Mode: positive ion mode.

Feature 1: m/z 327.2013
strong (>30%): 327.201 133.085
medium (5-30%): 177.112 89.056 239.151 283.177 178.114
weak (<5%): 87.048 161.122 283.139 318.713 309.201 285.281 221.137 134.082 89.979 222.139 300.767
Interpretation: [M+H]+ of C14H30O8: heptaethylene glycol, OCCOCCOCCOCCOCCOCCOCCO. Confidence 0.92. Retention 2.3 min.
Possible structures for C14H30O8 [M+H]+ (probability): 92% heptaethylene glycol, OCCOCCOCCOCCOCCOCCOCCO; 8% other
Peak formulas, by exact mass: 133.085 C6H13O3+; 177.112 C8H17O4+; 221.137 C10H21O5+; 239.151 C10H23O6+ loss of C4H8O2; 283.139 C11H23O8+ loss of C3H8; 283.177 C12H27O7+ loss of C2H4O; 327.201 precursor

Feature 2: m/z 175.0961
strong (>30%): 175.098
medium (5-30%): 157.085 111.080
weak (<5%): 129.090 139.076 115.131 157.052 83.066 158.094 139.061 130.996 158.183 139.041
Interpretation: Likely formula C8H14O4 ([M+H]+, ion C8H15O4+). Confidence 0.93. Retention 2.6 min.
Possible structures for C8H14O4 [M+H]+ (probability): 25% Suberic acid, O=C(O)CCCCCCC(=O)O; 75% other
Peak formulas, by exact mass: 111.080 C7H11O+ loss of CH2O2 + H2O; 129.090 C7H13O2+ loss of CH2O2; 139.076 C8H11O2+ loss of 2 H2O; 157.085 C8H13O3+ loss of H2O; 175.098 precursor

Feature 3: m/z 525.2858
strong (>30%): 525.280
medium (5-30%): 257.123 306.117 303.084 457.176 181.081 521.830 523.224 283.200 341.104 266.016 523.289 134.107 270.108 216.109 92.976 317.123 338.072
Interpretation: No confident match or formula. Retention 2.8 min.

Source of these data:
Sample origin: Homo sapiens
MS platform: maXis
Preparation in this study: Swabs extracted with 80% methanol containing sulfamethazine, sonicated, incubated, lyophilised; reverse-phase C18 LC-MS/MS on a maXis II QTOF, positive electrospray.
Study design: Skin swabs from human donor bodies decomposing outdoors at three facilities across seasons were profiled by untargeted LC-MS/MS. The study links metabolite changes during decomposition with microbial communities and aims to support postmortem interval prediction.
Sample: method: reverse phase C18, positive ESI, maXis II; material: skin swab; treatment: decomposition of donor body outdoors; clinical group: deceased; extract: 80% methanol
Project: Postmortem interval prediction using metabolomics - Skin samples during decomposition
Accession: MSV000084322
